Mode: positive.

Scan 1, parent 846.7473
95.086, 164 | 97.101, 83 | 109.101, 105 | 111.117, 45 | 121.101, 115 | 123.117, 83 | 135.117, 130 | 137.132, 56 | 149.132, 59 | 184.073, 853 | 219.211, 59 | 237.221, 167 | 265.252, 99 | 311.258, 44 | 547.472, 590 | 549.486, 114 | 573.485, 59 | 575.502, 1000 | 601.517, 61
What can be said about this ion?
Lipid TG 50:3 (C53H96O6, [M+NH4]+), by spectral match. Only the total of carbons and double bonds is known. Eluted at 69.6 min.
Fragment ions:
601.517 = C39H69O4+
575.502 = C37H67O4+
573.485 = C37H65O4+
549.486 = C35H65O4+
547.472 = C35H63O4+
311.258 = C19H35O3+
265.252 = C18H33O+
237.221 = C16H29O+
219.211 = C16H27+
149.132 = C11H17+
137.132 = C10H17+
135.117 = C10H15+
123.117 = C9H15+
121.101 = C9H13+
111.117 = C8H15+
109.101 = C8H13+
97.101 = C7H13+
95.086 = C7H11+

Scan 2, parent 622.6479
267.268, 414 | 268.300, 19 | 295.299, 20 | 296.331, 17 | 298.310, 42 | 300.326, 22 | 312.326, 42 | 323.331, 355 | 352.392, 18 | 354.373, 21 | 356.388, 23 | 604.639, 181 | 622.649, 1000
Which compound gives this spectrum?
Ion formula probably C41H84NO2+. Eluted at 66.5 min.
Fragment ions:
622.649 = C41H84NO2+ (precursor)
604.639 = C41H82NO+
356.388 = C23H50NO+
354.373 = C23H48NO+
352.392 = C24H50N+
323.331 = C22H43O+
312.326 = C20H42NO+
300.326 = C19H42NO+
298.310 = C19H40NO+
296.331 = C20H42N+
295.299 = C20H39O+
268.300 = C18H38N+
267.268 = C18H35O+

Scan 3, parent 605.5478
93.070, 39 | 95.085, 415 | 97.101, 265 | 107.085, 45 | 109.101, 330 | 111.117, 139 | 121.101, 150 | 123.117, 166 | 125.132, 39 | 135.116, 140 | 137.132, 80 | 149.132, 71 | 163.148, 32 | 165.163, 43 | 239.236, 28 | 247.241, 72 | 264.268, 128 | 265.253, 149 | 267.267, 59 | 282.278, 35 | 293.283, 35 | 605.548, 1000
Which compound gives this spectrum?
Likely formula C39H74O5 ([M+H-H2O]+, ion C39H73O4+). Class: Glycerolipids. Eluted at 63.9 min.
Fragment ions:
605.548 = C39H73O4+ (precursor)
293.283 = C20H37O+
267.267 = C18H35O+
265.253 = C18H33O+
247.241 = C18H31+
239.236 = C16H31O+
165.163 = C12H21+
163.148 = C12H19+
149.132 = C11H17+
137.132 = C10H17+
135.116 = C10H15+
125.132 = C9H17+
123.117 = C9H15+
121.101 = C9H13+
111.117 = C8H15+
109.101 = C8H13+
107.085 = C8H11+
97.101 = C7H13+
95.085 = C7H11+
93.070 = C7H9+

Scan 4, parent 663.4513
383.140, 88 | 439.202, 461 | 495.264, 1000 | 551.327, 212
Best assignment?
Level 2: Tris(2,4-di-tert-butylphenyl)phosphate | C42H63O4P | [M+H]+ | CC(C)(C)c1ccc(OP(=O)(Oc2ccc(C(C)(C)C)cc2C(C)(C)C)Oc2ccc(C(C)(C)C)cc2C(C)(C)C)c(C(C)(C)C)c1. (Organic phosphoric acids and derivatives). Eluted at 63.6 min.
Fragment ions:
551.327 = C34H48O4P+
495.264 = C30H40O4P+
439.202 = C26H32O4P+
383.140 = C22H24O4P+

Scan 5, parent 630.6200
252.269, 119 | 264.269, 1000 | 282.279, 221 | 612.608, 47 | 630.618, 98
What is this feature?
Ion formula C42H80NO2+; adduct and structure open. Eluted at 64.1 min.
Fragment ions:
630.618 = C42H80NO2+ (precursor)
612.608 = C42H78NO+
282.279 = C18H36NO+
264.269 = C18H34N+
252.269 = C17H34N+

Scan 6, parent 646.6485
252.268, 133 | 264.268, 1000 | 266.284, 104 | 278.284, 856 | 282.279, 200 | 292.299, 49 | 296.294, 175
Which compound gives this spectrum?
[M+H-H2O]+ of Cer 43:1;O2, C43H85NO3 (rule-based lipid annotation). Only the total of carbons and double bonds is known. Eluted at 66.5 min.
Fragment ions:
296.294 = C19H38NO+
292.299 = C20H38N+
282.279 = C18H36NO+
278.284 = C19H36N+
266.284 = C18H36N+
264.268 = C18H34N+
252.268 = C17H34N+

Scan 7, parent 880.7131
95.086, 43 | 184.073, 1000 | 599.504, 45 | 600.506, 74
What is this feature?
[M+H]+ of PC O-44:4, C52H98NO7P (rule-based lipid annotation). Eluted at 69.2 min.
Fragment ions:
600.506 = C35H71NO4P+
599.504 = C39H67O4+
184.073 = C5H15NO4P+
95.086 = C7H11+

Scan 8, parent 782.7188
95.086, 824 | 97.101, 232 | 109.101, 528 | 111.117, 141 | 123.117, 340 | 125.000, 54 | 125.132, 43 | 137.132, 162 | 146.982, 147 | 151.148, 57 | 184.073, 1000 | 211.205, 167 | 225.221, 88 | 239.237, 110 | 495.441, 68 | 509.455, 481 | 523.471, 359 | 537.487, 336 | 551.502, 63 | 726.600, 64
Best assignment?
[M+NH4]+ of TG 45:0, C48H92O6 (rule-based lipid annotation). Sum composition; the individual chains are not resolved. Eluted at 69.9 min.
Fragment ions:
551.502 = C35H67O4+
537.487 = C34H65O4+
523.471 = C33H63O4+
509.455 = C32H61O4+
495.441 = C31H59O4+
239.237 = C16H31O+
225.221 = C15H29O+
211.205 = C14H27O+
151.148 = C11H19+
137.132 = C10H17+
125.132 = C9H17+
123.117 = C9H15+
111.117 = C8H15+
109.101 = C8H13+
97.101 = C7H13+
95.086 = C7H11+

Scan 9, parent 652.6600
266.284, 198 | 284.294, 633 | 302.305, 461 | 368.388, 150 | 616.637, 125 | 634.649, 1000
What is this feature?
Lipid Cer 42:0;O2 (C42H85NO3, [M+H]+), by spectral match. (ceramide). Eluted at 66.9 min.
Fragment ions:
634.649 = C42H84NO2+
616.637 = C42H82NO+
368.388 = C24H50NO+
302.305 = C18H40NO2+
284.294 = C18H38NO+
266.284 = C18H36N+

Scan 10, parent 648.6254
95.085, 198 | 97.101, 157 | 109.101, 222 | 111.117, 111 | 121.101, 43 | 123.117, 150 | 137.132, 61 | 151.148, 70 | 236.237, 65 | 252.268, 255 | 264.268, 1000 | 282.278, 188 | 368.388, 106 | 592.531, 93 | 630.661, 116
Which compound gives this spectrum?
Head-group and chain ions give ceramide: Cer 18:1;O2/24:1, C42H81NO3, [M+H]+. Double-bond positions are not determined. Eluted at 65.2 min.
Fragment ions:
368.388 = C24H50NO+
282.278 = C18H36NO+
264.268 = C18H34N+
252.268 = C17H34N+
236.237 = C16H30N+
151.148 = C11H19+
137.132 = C10H17+
123.117 = C9H15+
121.101 = C9H13+
111.117 = C8H15+
109.101 = C8H13+
97.101 = C7H13+
95.085 = C7H11+

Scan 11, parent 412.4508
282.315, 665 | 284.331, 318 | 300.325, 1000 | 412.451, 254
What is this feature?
Likely formula C27H58NO ([M]+, ion C27H58NO+). Class: Organonitrogen compounds. Eluted at 66.8 min.
Fragment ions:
412.451 = C27H58NO+ (precursor)
300.325 = C19H42NO+
284.331 = C19H42N+
282.315 = C19H40N+

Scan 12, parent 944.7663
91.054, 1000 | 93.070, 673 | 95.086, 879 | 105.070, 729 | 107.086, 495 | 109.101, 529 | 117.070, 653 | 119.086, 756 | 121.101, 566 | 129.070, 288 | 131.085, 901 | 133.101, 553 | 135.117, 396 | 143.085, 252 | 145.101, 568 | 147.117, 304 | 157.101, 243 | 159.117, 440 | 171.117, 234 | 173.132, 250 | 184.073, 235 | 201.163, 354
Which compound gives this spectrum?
Likely formula C61H98O6 ([M+NH4]+, ion C61H102NO6+). Class: Glycerolipids. Eluted at 69.0 min.
Fragment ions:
201.163 = C15H21+
173.132 = C13H17+
171.117 = C13H15+
159.117 = C12H15+
157.101 = C12H13+
147.117 = C11H15+
145.101 = C11H13+
143.085 = C11H11+
135.117 = C10H15+
133.101 = C10H13+
131.085 = C10H11+
129.070 = C10H9+
121.101 = C9H13+
119.086 = C9H11+
117.070 = C9H9+
109.101 = C8H13+
107.086 = C8H11+
105.070 = C8H9+
95.086 = C7H11+
93.070 = C7H9+
91.054 = C7H7+

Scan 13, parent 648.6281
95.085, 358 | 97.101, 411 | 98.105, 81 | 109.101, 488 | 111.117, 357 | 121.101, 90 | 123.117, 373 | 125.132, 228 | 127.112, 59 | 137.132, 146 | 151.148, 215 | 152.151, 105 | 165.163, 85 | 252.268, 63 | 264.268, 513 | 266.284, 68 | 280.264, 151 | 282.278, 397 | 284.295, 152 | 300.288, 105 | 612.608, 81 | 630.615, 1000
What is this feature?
Cer 18:1;O2/24:1, C42H81NO3, [M+H]+; ceramide by its class-specific fragments. Eluted at 64.1 min.
Fragment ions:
630.615 = C42H80NO2+
612.608 = C42H78NO+
300.288 = C18H38NO2+
284.295 = C18H38NO+
282.278 = C18H36NO+
280.264 = C18H34NO+
266.284 = C18H36N+
264.268 = C18H34N+
252.268 = C17H34N+
165.163 = C12H21+
151.148 = C11H19+
137.132 = C10H17+
127.112 = C8H15O+
125.132 = C9H17+
123.117 = C9H15+
121.101 = C9H13+
111.117 = C8H15+
109.101 = C8H13+
97.101 = C7H13+
95.085 = C7H11+

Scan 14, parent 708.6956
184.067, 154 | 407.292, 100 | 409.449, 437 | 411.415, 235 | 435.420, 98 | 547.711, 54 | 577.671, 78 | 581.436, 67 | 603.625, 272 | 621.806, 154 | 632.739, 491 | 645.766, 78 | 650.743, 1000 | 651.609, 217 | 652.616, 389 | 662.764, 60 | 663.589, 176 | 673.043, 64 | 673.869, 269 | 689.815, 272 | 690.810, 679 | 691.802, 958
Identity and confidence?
No annotation. Eluted at 65.8 min.

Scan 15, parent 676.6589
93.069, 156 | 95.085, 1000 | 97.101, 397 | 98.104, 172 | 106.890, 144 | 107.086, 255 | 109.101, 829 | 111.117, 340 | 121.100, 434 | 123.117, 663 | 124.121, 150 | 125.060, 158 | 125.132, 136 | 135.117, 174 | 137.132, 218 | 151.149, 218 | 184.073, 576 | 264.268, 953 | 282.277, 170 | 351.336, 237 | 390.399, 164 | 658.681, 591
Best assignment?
Level 3: Cer 18:1;O2/26:1 | C44H85NO3 | [M+H]+. Eluted at 66.0 min.
Fragment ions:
282.277 = C18H36NO+
264.268 = C18H34N+
151.149 = C11H19+
137.132 = C10H17+
135.117 = C10H15+
125.132 = C9H17+
125.060 = C7H9O2+
123.117 = C9H15+
121.100 = C9H13+
111.117 = C8H15+
109.101 = C8H13+
107.086 = C8H11+
97.101 = C7H13+
95.085 = C7H11+
93.069 = C7H9+

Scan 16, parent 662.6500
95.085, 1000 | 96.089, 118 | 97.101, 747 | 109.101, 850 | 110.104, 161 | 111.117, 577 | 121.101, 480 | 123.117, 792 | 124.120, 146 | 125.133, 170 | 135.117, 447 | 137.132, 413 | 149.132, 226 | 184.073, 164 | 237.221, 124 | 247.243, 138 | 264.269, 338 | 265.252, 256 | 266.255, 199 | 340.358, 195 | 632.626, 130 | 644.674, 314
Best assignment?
Lipid Cer 43:2;O2 (C43H83NO3, [M+H]+); chains and positions are not fixed. Eluted at 65.1 min.
Fragment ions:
340.358 = C22H46NO+
265.252 = C18H33O+
264.269 = C18H34N+
247.243 = C18H31+
237.221 = C16H29O+
149.132 = C11H17+
137.132 = C10H17+
135.117 = C10H15+
125.133 = C9H17+
123.117 = C9H15+
121.101 = C9H13+
111.117 = C8H15+
109.101 = C8H13+
97.101 = C7H13+
95.085 = C7H11+

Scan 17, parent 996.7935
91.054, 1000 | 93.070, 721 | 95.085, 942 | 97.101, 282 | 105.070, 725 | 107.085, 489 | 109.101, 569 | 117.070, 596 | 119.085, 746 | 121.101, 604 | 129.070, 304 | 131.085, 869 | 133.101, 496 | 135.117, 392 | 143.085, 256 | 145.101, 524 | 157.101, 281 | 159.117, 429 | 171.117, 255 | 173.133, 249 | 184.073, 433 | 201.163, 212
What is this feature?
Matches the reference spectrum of TG 62:12: C65H102O6, ion [M+NH4]+. Class: triacylglycerol. Eluted at 69.5 min.
Fragment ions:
201.163 = C15H21+
173.133 = C13H17+
171.117 = C13H15+
159.117 = C12H15+
157.101 = C12H13+
145.101 = C11H13+
143.085 = C11H11+
135.117 = C10H15+
133.101 = C10H13+
131.085 = C10H11+
129.070 = C10H9+
121.101 = C9H13+
119.085 = C9H11+
117.070 = C9H9+
109.101 = C8H13+
107.085 = C8H11+
105.070 = C8H9+
97.101 = C7H13+
95.085 = C7H11+
93.070 = C7H9+
91.054 = C7H7+

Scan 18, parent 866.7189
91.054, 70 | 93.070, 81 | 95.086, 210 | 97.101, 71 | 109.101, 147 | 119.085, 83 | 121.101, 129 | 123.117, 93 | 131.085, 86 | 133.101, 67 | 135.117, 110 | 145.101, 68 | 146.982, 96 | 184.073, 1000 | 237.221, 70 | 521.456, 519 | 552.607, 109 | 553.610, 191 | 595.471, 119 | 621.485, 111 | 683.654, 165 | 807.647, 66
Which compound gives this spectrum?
Level 3: TG 52:7 | C55H92O6 | [M+NH4]+. Eluted at 68.5 min.
Fragment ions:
807.647 = C52H87O6+
621.485 = C41H65O4+
595.471 = C39H63O4+
552.607 = C37H78NO+
521.456 = C33H61O4+
237.221 = C16H29O+
145.101 = C11H13+
135.117 = C10H15+
133.101 = C10H13+
131.085 = C10H11+
123.117 = C9H15+
121.101 = C9H13+
119.085 = C9H11+
109.101 = C8H13+
97.101 = C7H13+
95.086 = C7H11+
93.070 = C7H9+
91.054 = C7H7+

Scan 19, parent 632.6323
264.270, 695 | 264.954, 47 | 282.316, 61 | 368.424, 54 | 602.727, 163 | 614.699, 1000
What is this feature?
[M+H-H2O]+ of Cer 18:1;O2/24:0, C42H83NO3 (rule-based lipid annotation). Double-bond positions are not determined. Eluted at 65.9 min.
Fragment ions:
368.424 = C25H54N+
282.316 = C19H40N+
264.270 = C18H34N+

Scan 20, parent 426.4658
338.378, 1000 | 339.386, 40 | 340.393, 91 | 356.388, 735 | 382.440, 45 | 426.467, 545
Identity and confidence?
Ion formula C28H60NO+; adduct and structure open. Class: Organonitrogen compounds. Eluted at 68.1 min.
Fragment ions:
426.467 = C28H60NO+ (precursor)
382.440 = C26H56N+
356.388 = C23H50NO+
340.393 = C23H50N+
338.378 = C23H48N+

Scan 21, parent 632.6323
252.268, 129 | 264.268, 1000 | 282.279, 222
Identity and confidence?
Fragments are those of a ceramide. Mass fits Cer 18:1;O2/24:0, C42H83NO3, as [M+H-H2O]+. Eluted at 65.9 min.
Fragment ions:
282.279 = C18H36NO+
264.268 = C18H34N+
252.268 = C17H34N+

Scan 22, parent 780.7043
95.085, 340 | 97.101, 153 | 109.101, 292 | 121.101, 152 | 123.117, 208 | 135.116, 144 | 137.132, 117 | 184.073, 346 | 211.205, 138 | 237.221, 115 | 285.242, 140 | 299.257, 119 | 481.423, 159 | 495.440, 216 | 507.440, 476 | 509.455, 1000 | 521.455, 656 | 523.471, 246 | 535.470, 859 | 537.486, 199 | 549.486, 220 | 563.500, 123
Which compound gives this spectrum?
triacylglycerol; TG 45:1; C48H90O6; [M+NH4]+. Eluted at 69.1 min.
Fragment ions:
563.500 = C36H67O4+
549.486 = C35H65O4+
537.486 = C34H65O4+
535.470 = C34H63O4+
523.471 = C33H63O4+
521.455 = C33H61O4+
509.455 = C32H61O4+
507.440 = C32H59O4+
495.440 = C31H59O4+
481.423 = C30H57O4+
299.257 = C18H35O3+
285.242 = C17H33O3+
237.221 = C16H29O+
211.205 = C14H27O+
137.132 = C10H17+
135.116 = C10H15+
123.117 = C9H15+
121.101 = C9H13+
109.101 = C8H13+
97.101 = C7H13+
95.085 = C7H11+

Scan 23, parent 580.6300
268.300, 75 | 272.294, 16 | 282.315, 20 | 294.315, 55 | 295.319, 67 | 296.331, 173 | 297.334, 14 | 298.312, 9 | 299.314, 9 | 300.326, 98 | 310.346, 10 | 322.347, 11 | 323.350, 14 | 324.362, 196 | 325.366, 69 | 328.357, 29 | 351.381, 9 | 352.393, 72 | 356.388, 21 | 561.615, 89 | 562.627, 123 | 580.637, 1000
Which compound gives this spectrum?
Ion formula C39H82NO+; adduct and structure open. Eluted at 69.1 min.
Fragment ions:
580.637 = C39H82NO+ (precursor)
562.627 = C39H80N+
356.388 = C23H50NO+
352.393 = C24H50N+
328.357 = C21H46NO+
324.362 = C22H46N+
310.346 = C21H44N+
300.326 = C19H42NO+
298.312 = C19H40NO+
296.331 = C20H42N+
294.315 = C20H40N+
282.315 = C19H40N+
272.294 = C17H38NO+
268.300 = C18H38N+

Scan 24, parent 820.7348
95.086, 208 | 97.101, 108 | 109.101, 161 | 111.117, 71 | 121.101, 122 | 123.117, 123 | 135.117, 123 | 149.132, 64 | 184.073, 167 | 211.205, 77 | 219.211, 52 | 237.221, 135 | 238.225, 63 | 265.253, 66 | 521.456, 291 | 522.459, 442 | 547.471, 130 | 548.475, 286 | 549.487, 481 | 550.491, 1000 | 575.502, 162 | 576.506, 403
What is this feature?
Lipid: TG 48:2 (C51H94O6, [M+NH4]+). Eluted at 69.5 min.
Fragment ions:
575.502 = C37H67O4+
549.487 = C35H65O4+
547.471 = C35H63O4+
521.456 = C33H61O4+
265.253 = C18H33O+
237.221 = C16H29O+
219.211 = C16H27+
211.205 = C14H27O+
149.132 = C11H17+
135.117 = C10H15+
123.117 = C9H15+
121.101 = C9H13+
111.117 = C8H15+
109.101 = C8H13+
97.101 = C7H13+
95.086 = C7H11+

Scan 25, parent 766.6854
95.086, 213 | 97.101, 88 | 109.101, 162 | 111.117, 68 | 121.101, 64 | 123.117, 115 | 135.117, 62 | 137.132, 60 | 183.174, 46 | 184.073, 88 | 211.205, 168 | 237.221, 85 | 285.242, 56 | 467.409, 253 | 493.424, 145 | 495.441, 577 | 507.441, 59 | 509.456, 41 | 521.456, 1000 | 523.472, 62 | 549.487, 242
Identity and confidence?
Likely formula C47H88O6 ([M+NH4]+, ion C47H92NO6+). Class: Glycerolipids. Eluted at 68.6 min.
Fragment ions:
549.487 = C35H65O4+
523.472 = C33H63O4+
521.456 = C33H61O4+
509.456 = C32H61O4+
507.441 = C32H59O4+
495.441 = C31H59O4+
493.424 = C31H57O4+
467.409 = C29H55O4+
285.242 = C17H33O3+
237.221 = C16H29O+
211.205 = C14H27O+
183.174 = C12H23O+
137.132 = C10H17+
135.117 = C10H15+
123.117 = C9H15+
121.101 = C9H13+
111.117 = C8H15+
109.101 = C8H13+
97.101 = C7H13+
95.086 = C7H11+

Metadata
Source: Homo sapiens
Mass spectrometer: LTQ Orbitrap Velos
Study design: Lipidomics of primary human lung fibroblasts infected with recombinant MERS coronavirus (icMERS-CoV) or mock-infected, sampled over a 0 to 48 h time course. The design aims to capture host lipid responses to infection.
Material: primary lung fibroblasts
Treatment: icMERS-CoV infection
Method: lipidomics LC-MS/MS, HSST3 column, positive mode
Time: 24 h
Study: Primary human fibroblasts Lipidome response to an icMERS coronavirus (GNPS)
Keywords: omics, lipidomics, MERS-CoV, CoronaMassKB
